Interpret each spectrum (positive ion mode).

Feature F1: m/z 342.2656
342.2645=1.00 [C19H36NO4+ (precursor)]
85.0285=0.92 [C4H5O2+]
163.0772=0.11 [C10H11O2+]
240.2343=0.10 [C15H30NO+]
283.1904=0.10 [C16H27O4+]
105.0337=0.07 [C7H5O+]
144.1030=0.07 [C7H14NO2+]
119.0852=0.03
279.2007=0.03
163.1481=0.03
110.1028=0.03
157.1045=0.03
181.1612=0.03
149.0646=0.03
95.0871=0.03
125.0594=0.03
81.0692=0.03
123.0787=0.03
77.0061=0.02
284.1941=0.02
307.1572=0.02
199.1197=0.02
83.0472=0.02
Which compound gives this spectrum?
acylcarnitine; CAR 12:1; C19H35NO4; [M+H]+. tR 233 s.

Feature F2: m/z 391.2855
355.2644=1.00 [C24H35O2+]
356.2683=0.19
373.2749=0.15 [C24H37O3+]
213.1658=0.10 [C16H21+]
119.0859=0.09 [C9H11+]
159.1187=0.08 [C12H15+]
147.1179=0.08 [C11H15+]
145.1016=0.08 [C11H13+]
337.2529=0.07 [C24H33O+]
133.1020=0.06 [C10H13+]
107.0851=0.05 [C8H11+]
161.1341=0.05 [C12H17+]
199.1486=0.04 [C15H19+]
171.1179=0.04 [C13H15+]
131.0862=0.04 [C10H11+]
157.1016=0.04 [C12H13+]
241.1971=0.04 [C18H25+]
121.1016=0.03 [C9H13+]
93.0701=0.03 [C7H9+]
105.0693=0.03 [C8H9+]
185.1325=0.03 [C14H17+]
135.1184=0.03 [C10H15+]
109.1005=0.03 [C8H13+]
245.1523=0.03
193.1237=0.03 [C12H17O2+]
95.0849=0.03 [C7H11+]
247.1724=0.03
374.2780=0.03
207.1399=0.02 [C13H19O2+]
81.0696=0.02 [C6H9+]
259.1670=0.02
227.1802=0.02 [C17H23+]
357.2727=0.02
175.1505=0.02
214.1701=0.02
215.1810=0.02 [C16H23+]
What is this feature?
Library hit: cholic acid; C24H40O5; [M+H-H2O]+; CC12C(O)CC3C(C(O)CC4CC(O)CCC43C)C1CCC2C(C)CCC(=O)O. The spectrum does not separate it from 1beta,3alpha,7alpha-Trihydroxy-5beta-cholan-24-oic Acid (CC(CCC(=O)O)C1CCC2C3C(O)CC4CC(O)CC(O)C4(C)C3CCC12C). Belongs to Steroids and steroid derivatives. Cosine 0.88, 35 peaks. tR 234 s.

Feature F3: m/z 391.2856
355.2654=1.00 [C24H35O2+]
356.2690=0.15
373.2744=0.13 [C24H37O3+]
213.1649=0.11 [C16H21+]
145.1014=0.09 [C11H13+]
159.1181=0.08 [C12H15+]
119.0855=0.08 [C9H11+]
133.1008=0.07 [C10H13+]
147.1170=0.07 [C11H15+]
105.0698=0.06 [C8H9+]
171.1180=0.06 [C13H15+]
337.2572=0.06
143.0858=0.05 [C11H11+]
107.0860=0.05 [C8H11+]
131.0856=0.05 [C10H11+]
161.1344=0.05 [C12H17+]
81.0704=0.04 [C6H9+]
109.1010=0.04 [C8H13+]
95.0871=0.04
199.1491=0.04
93.0698=0.04
157.1017=0.04
227.1813=0.03
245.1570=0.03
135.1167=0.03
121.1033=0.03
129.0708=0.03
207.1431=0.03
79.0540=0.03
254.2067=0.03
201.1630=0.03
374.2818=0.03
255.2111=0.03
259.1710=0.03
261.1864=0.03
173.1361=0.02
What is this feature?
Composition C24H39O4+; not identified further. Likely class: Steroids and steroid derivatives. tR 236 s.

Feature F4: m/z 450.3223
414.3013=1.00 [C26H40NO3+]
415.3037=0.24
339.2685=0.16 [C24H35O+]
201.1646=0.09 [C15H21+]
76.0400=0.08 [C2H6NO2+]
147.1183=0.08 [C11H15+]
321.2590=0.07 [C24H33+]
133.1026=0.07 [C10H13+]
432.3136=0.05 [C26H42NO4+]
161.1332=0.05 [C12H17+]
81.0698=0.05 [C6H9+]
135.1176=0.05 [C10H15+]
145.1005=0.05 [C11H13+]
254.2034=0.05
189.1667=0.04
107.0861=0.04 [C8H11+]
416.3103=0.04
177.1287=0.04 [C12H17O+]
159.1187=0.04 [C12H15+]
199.1506=0.04
93.0696=0.04 [C7H9+]
175.1491=0.04 [C13H19+]
158.0822=0.04 [C7H12NO3+]
131.0862=0.04
239.1794=0.04 [C18H23+]
187.1486=0.03 [C14H19+]
215.1799=0.03 [C16H23+]
157.1014=0.03
95.0859=0.03 [C7H11+]
119.0864=0.03 [C9H11+]
169.1045=0.03
185.1333=0.03 [C14H17+]
121.1012=0.03 [C9H13+]
340.2758=0.03
149.1347=0.02
211.1523=0.02
What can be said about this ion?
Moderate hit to Glycoursodeoxycholic acid, CC(CCC(=O)NCC(=O)O)C1CCC2C3C(O)CC4CC(O)CCC4(C)C3CCC12C; C26H43NO5 as [M+H]+. The formula is firmer than the structure. Alternative with the same formula: glycodeoxycholic acid (CC(CCC(=O)NCC(=O)O)C1CCC2C3CCC4CC(O)CCC4(C)C3CC(O)C12C). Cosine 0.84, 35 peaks. tR 239 s.

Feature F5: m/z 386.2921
386.2917=1.00 [C21H40NO5+ (precursor)]
95.0861=0.19 [C7H11+]
105.0704=0.18 [C8H9+]
81.0696=0.12 [C6H9+]
183.1768=0.12
165.1655=0.09 [C12H21+]
109.1014=0.07 [C8H13+]
121.0646=0.06 [C8H9O+]
83.0822=0.04
327.2199=0.03 [C18H31O5+]
129.0584=0.03
93.0733=0.03
144.1018=0.03 [C7H14NO2+]
85.0272=0.03
151.1129=0.03 [C10H15O+]
125.0988=0.02
123.0837=0.02
184.1849=0.02
309.2000=0.02
355.2610=0.02
183.0996=0.02
341.6910=0.02
345.1934=0.02
173.1050=0.02
230.1651=0.02
384.2727=0.02
145.0499=0.02 [C6H9O4+]
113.0614=0.02 [C6H9O2+]
85.0911=0.02
123.1182=0.02 [C9H15+]
142.0773=0.02
149.0863=0.02
221.2322=0.02
352.1911=0.02
99.0835=0.02
220.1047=0.02
What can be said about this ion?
Composition C21H40NO5+; not identified further. tR 240 s.

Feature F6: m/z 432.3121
414.3023=1.00 [C26H40NO3+]
339.2684=0.30 [C24H35O+]
201.1652=0.27 [C15H21+]
133.1021=0.23 [C10H13+]
158.0820=0.22 [C7H12NO3+]
321.2601=0.20 [C24H33+]
163.1128=0.13 [C11H15O+]
136.0627=0.12
147.1155=0.12
215.1794=0.12 [C16H23+]
81.0707=0.12 [C6H9+]
95.0858=0.11 [C7H11+]
109.1038=0.11
211.1496=0.11 [C16H19+]
125.0971=0.11 [C8H13O+]
107.0877=0.10
432.3150=0.10 [C26H42NO4+ (precursor)]
129.0660=0.09
169.1044=0.09
241.1959=0.09 [C18H25+]
415.2950=0.09
93.0706=0.08 [C7H9+]
228.1342=0.08
189.1156=0.08
227.1232=0.08
119.0860=0.08 [C9H11+]
416.3114=0.08
135.1167=0.07 [C10H15+]
161.1328=0.07 [C12H17+]
229.1573=0.07
105.0693=0.07 [C8H9+]
187.1474=0.07 [C14H19+]
145.1081=0.07
229.1975=0.06 [C17H25+]
396.2814=0.06
149.1341=0.06 [C11H17+]
Best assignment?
Composition C26H42NO4+; not identified further. Likely class: Steroids and steroid derivatives. tR 240 s.

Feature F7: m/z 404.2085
105.0705=1.00 [C8H9+]
121.0653=0.39 [C8H9O+]
147.0665=0.14 [C6H11O4+]
267.1235=0.11 [C14H19O5+]
387.1822=0.09 [C22H27O6+]
93.0702=0.07 [C7H9+]
106.0730=0.06
129.0541=0.06 [C6H9O3+]
383.1713=0.05
87.0439=0.05 [C4H7O2+]
85.0275=0.05 [C4H5O2+]
119.0500=0.05 [C8H7O+]
105.0476=0.04
122.0699=0.03
83.0488=0.03
268.1324=0.02
159.0780=0.02
111.0429=0.02
91.0531=0.02
81.0345=0.02
What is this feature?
Likely formula C22H26O6 ([M+NH4]+, ion C22H30NO6+). tR 242 s.
Possible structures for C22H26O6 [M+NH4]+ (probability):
- Cc1ccc(C2OC3COC(c4ccc(C)cc4)OC3C(C(O)CO)O2)cc1 0.47
- Cc1ccc(C2OCC(C(O)C(O)C3COC(c4ccc(C)cc4)O3)O2)cc1 0.09
- Cc1ccccc1C1OC2COC(c3ccccc3C)OC2C(C(O)CO)O1 0.04
- Cc1ccc(C2OCC(C3OC(c4ccc(C)cc4)OC3C(O)CO)O2)cc1 0.03
- other 0.37

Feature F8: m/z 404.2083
105.0705=1.00 [C8H9+]
121.0653=0.57 [C8H9O+]
93.0700=0.16 [C7H9+]
106.0743=0.13
267.1226=0.12 [C14H19O5+]
147.0668=0.12 [C6H11O4+]
129.0561=0.10 [C6H9O3+]
111.0422=0.08
83.0483=0.07 [C5H7O+]
387.1747=0.06
383.1706=0.05
122.0694=0.05
103.0395=0.05 [C4H7O3+]
101.0597=0.04 [C5H9O2+]
83.0856=0.04 [C6H11+]
95.0505=0.04
85.0278=0.04
94.0735=0.03
125.1006=0.03
150.1000=0.03
151.0756=0.03
103.0557=0.03
139.0774=0.02
265.1090=0.02
389.1861=0.02
291.1528=0.02
304.1783=0.02
91.0543=0.02
163.0695=0.02
141.0932=0.02
139.0018=0.02
Which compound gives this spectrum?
Likely formula C22H26O6 ([M+NH4]+, ion C22H30NO6+). tR 244 s.
Possible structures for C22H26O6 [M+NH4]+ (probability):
- Cc1ccc(C2OC3COC(c4ccc(C)cc4)OC3C(C(O)CO)O2)cc1 0.47
- Cc1ccc(C2OCC(C(O)C(O)C3COC(c4ccc(C)cc4)O3)O2)cc1 0.09
- Cc1ccccc1C1OC2COC(c3ccccc3C)OC2C(C(O)CO)O1 0.04
- Cc1ccc(C2OCC(C3OC(c4ccc(C)cc4)OC3C(O)CO)O2)cc1 0.03
- other 0.37

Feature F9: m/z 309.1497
309.1507=1.00 [C20H21O3+ (precursor)]
162.0689=0.30
137.0604=0.29 [C8H9O2+]
133.0646=0.25 [C9H9O+]
161.0627=0.22
235.0762=0.19 [C16H11O2+]
147.0451=0.19 [C9H7O2+]
277.1254=0.17 [C19H17O2+]
107.0487=0.15 [C7H7O+]
229.0870=0.13 [C14H13O3+]
147.0809=0.12 [C10H11O+]
178.0771=0.10
185.0984=0.09
163.0764=0.09 [C10H11O2+]
131.0516=0.08
255.1039=0.08 [C16H15O3+]
149.0607=0.08 [C9H9O2+]
130.0419=0.07
171.0808=0.07 [C12H11O+]
215.1107=0.07
119.0495=0.06 [C8H7O+]
129.0673=0.06
128.0603=0.06
179.0840=0.06
267.0988=0.06
165.0704=0.05 [C13H9+]
103.0546=0.05 [C8H7+]
105.0702=0.05 [C8H9+]
307.1906=0.05
207.0836=0.05
141.0699=0.05 [C11H9+]
249.1287=0.04 [C18H17O+]
281.1481=0.04
186.1019=0.04
115.0551=0.04 [C9H7+]
294.1295=0.04
Which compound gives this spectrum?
Composition C20H21O3+; not identified further. tR 245 s.

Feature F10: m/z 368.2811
368.2819=1.00 [C21H38NO4+ (precursor)]
85.0283=0.60 [C4H5O2+]
189.1652=0.05 [C14H21+]
309.2076=0.05 [C18H29O4+]
207.1773=0.05
366.1425=0.04
123.1168=0.03 [C9H15+]
144.1020=0.03 [C7H14NO2+]
95.0868=0.03 [C7H11+]
81.0700=0.03 [C6H9+]
163.1479=0.02 [C12H19+]
105.0697=0.02
111.0815=0.02
97.1005=0.02
119.0861=0.02
149.0593=0.02
187.1339=0.02
147.1205=0.01
86.0314=0.01
109.1015=0.01
227.1279=0.01
Best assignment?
Lipid: CAR 14:2 (C21H37NO4, [M+H]+). tR 248 s.

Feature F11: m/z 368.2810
368.2822=1.00 [C21H38NO4+ (precursor)]
85.0286=0.65 [C4H5O2+]
366.1436=0.08
119.0882=0.05
81.0699=0.05 [C6H9+]
79.0516=0.04
86.0319=0.04
150.0646=0.04
307.1924=0.04
321.1198=0.04
105.0317=0.04
207.1812=0.03
119.0177=0.03
97.0604=0.03
147.1191=0.03
157.0486=0.03
143.1121=0.03
214.0776=0.03
95.0870=0.03 [C7H11+]
266.1315=0.03
238.1779=0.03
225.1959=0.03
177.0919=0.02
183.1420=0.02
237.0960=0.02
197.0802=0.02
125.0961=0.02
242.1276=0.02
209.1310=0.02
233.0354=0.02
364.0691=0.02
126.9712=0.02
155.0191=0.02
366.1996=0.02
213.1097=0.02
231.0581=0.02
What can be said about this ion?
Composition C21H38NO4+; not identified further. Likely class: Fatty Acyls. tR 249 s.

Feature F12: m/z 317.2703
97.1010=1.00 [C7H13+]
149.0609=0.95
263.2378=0.83 [C18H31O+]
245.2283=0.81 [C18H29+]
83.0858=0.77 [C6H11+]
111.1178=0.53 [C8H15+]
95.0855=0.49 [C7H11+]
81.0704=0.34 [C6H9+]
165.1285=0.31 [C11H17O+]
161.1331=0.28 [C12H17+]
121.1015=0.27 [C9H13+]
133.1001=0.27
179.1412=0.25
109.1011=0.24 [C8H13+]
151.1110=0.22 [C10H15O+]
207.1759=0.20
107.0857=0.18 [C8H11+]
105.0326=0.18
193.1591=0.18
167.1410=0.18
119.0867=0.17 [C9H11+]
165.1633=0.17 [C12H21+]
189.1653=0.17
97.0655=0.16 [C6H9O+]
175.1515=0.15
246.2324=0.15
179.1833=0.15
147.1190=0.14
163.1470=0.14
137.0974=0.14 [C9H13O+]
149.1306=0.14
153.1303=0.14
115.0756=0.13 [C6H11O2+]
123.1167=0.13 [C9H15+]
85.1017=0.13 [C6H13+]
123.0818=0.12 [C8H11O+]
What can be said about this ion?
Likely formula C18H36O4 ([M+H]+, ion C18H37O4+). tR 258 s.

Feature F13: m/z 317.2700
263.2390=1.00 [C18H31O+]
149.0615=0.87
97.1010=0.85 [C7H13+]
245.2280=0.79 [C18H29+]
83.0865=0.68 [C6H11+]
111.1184=0.58 [C8H15+]
95.0856=0.49 [C7H11+]
81.0691=0.39 [C6H9+]
165.1278=0.31 [C11H17O+]
125.1317=0.31 [C9H17+]
105.0329=0.27
151.1119=0.27 [C10H15O+]
193.1591=0.27
175.1493=0.23
264.2404=0.22
109.1006=0.21 [C8H13+]
147.1163=0.20 [C11H15+]
105.0704=0.19 [C8H9+]
179.1445=0.18
167.1437=0.17 [C11H19O+]
139.1487=0.17 [C10H19+]
161.1339=0.16 [C12H17+]
181.1605=0.16
123.1164=0.15 [C9H15+]
150.0641=0.15
163.1497=0.15 [C12H19+]
189.1644=0.15
137.0968=0.15 [C9H13O+]
149.1332=0.15 [C11H17+]
133.1016=0.15 [C10H13+]
179.1827=0.14
93.0693=0.13 [C7H9+]
207.1757=0.13
281.2520=0.13
121.1018=0.12 [C9H13+]
137.1351=0.12
What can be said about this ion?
Likely formula C18H36O4 ([M+H]+, ion C18H37O4+). Likely class: Fatty Acyls. tR 259 s.

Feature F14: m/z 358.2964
358.2965=1.00 [C20H40NO4+ (precursor)]
85.0279=0.65 [C4H5O2+]
163.0747=0.23 [C10H11O2+]
299.2240=0.17 [C17H31O4+]
105.0312=0.15
164.0816=0.10
144.1032=0.08 [C7H14NO2+]
99.0814=0.07 [C6H11O+]
135.1146=0.05
149.1339=0.05 [C11H17+]
81.0692=0.05 [C6H9+]
123.1162=0.05 [C9H15+]
356.2230=0.05
125.0439=0.05
197.1931=0.05
284.1890=0.05
193.1184=0.04
227.1747=0.04
97.0999=0.04
198.1231=0.04
124.0464=0.04
235.1690=0.04
356.2520=0.04
277.1902=0.04
229.0754=0.04
303.0704=0.04
107.0856=0.04 [C8H11+]
325.2213=0.04
117.0936=0.03
135.0445=0.03 [C8H7O2+]
161.0876=0.03
314.0821=0.03
124.0817=0.03
182.9583=0.03
203.0708=0.03
300.2178=0.03 [C16H30NO4+]
What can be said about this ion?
CAR 13:0, C20H39NO4, [M+H]+; acylcarnitine by its class-specific fragments. tR 262 s.

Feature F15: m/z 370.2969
370.2977=1.00 [C21H40NO4+ (precursor)]
85.0281=0.49 [C4H5O2+]
311.2242=0.10 [C18H31O4+]
209.1882=0.06
355.2658=0.06
83.0834=0.04
93.0692=0.04 [C7H9+]
191.1839=0.03
81.0708=0.03 [C6H9+]
312.2261=0.03
269.1199=0.03
343.2453=0.03
227.2153=0.03
368.2873=0.03
201.1504=0.02 [C11H21O3+]
77.0389=0.02 [C6H5+]
137.0679=0.02
217.1268=0.02
109.1055=0.02
123.0423=0.02
293.2193=0.02
294.0829=0.02
95.0893=0.02
309.1639=0.02
335.1910=0.02
294.2111=0.02
124.9875=0.02
137.0204=0.02
274.1212=0.02
107.0833=0.02
135.1140=0.02
183.1211=0.02
222.1177=0.02
308.1064=0.02
86.0333=0.02
289.1386=0.02
Best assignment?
Composition C21H40NO4+; not identified further. tR 262 s.

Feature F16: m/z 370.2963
370.2965=1.00 [C21H40NO4+ (precursor)]
85.0283=0.70 [C4H5O2+]
311.2263=0.09
355.2825=0.05
333.2175=0.04
123.1174=0.04 [C9H15+]
121.1036=0.04
109.1031=0.04
163.0797=0.04
83.0823=0.03
135.1172=0.03 [C10H15+]
81.0675=0.03
191.1777=0.03
293.2216=0.03
96.0897=0.03
155.1115=0.03
173.0953=0.03
175.0802=0.03
99.0812=0.03
189.1103=0.03
235.0877=0.02
124.0839=0.02
286.1438=0.02
345.1900=0.02
95.0110=0.02
168.1090=0.02
261.0566=0.02
149.0671=0.02
187.0092=0.02
332.2584=0.02
339.1425=0.02
227.1798=0.02
217.1637=0.02
309.1615=0.02
113.0972=0.02
144.1073=0.02
Which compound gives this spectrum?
Composition C21H40NO4+; not identified further. tR 263 s.

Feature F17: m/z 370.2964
370.2971=1.00 [C21H40NO4+ (precursor)]
85.0283=0.50 [C4H5O2+]
311.2276=0.08
81.0699=0.03 [C6H9+]
312.2264=0.03
121.1023=0.03 [C9H13+]
109.1032=0.03
125.0961=0.03 [C8H13O+]
144.0979=0.03
165.0209=0.02
325.1522=0.02
191.1807=0.02 [C14H23+]
95.0842=0.02
265.1480=0.02
285.0859=0.02
109.0655=0.02
313.2277=0.02
368.2704=0.02
355.2711=0.02
225.1129=0.02
193.1203=0.02
361.2250=0.02
209.1826=0.02
125.1358=0.02
368.2360=0.02
119.0655=0.01
190.1956=0.01
295.1510=0.01
368.1675=0.01
310.2377=0.01
150.0577=0.01
154.0948=0.01
261.0497=0.01
333.2878=0.01
147.9964=0.01
231.1400=0.01
Annotation?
Composition C21H40NO4+; not identified further. tR 265 s.

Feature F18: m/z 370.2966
370.2972=1.00 [C21H40NO4+ (precursor)]
85.0280=0.50 [C4H5O2+]
311.2241=0.11 [C18H31O4+]
355.2641=0.06
144.1016=0.03 [C7H14NO2+]
209.1947=0.02
247.1708=0.02
191.1781=0.02
180.9915=0.02
312.2208=0.02
109.1003=0.02
157.0492=0.01
121.0993=0.01
93.0700=0.01
152.9975=0.01
149.1319=0.01
Identity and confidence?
acylcarnitine; CAR 14:1; C21H39NO4; [M+H]+. tR 266 s.

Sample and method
Organism or sample type: Homo sapiens
Mass spectrometer: maXis
Study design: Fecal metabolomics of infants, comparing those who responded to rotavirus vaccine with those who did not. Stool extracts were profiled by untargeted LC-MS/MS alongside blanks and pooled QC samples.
Material: stool
Cesarean delivery: No
Treatment: antibiotic use: Never
Extract: 90% ethanol
Clinical group: rotavirus vaccine responder
Dataset: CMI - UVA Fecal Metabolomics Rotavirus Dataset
Keywords: CMI, GNPS, Fecal, Metabolomics
Repository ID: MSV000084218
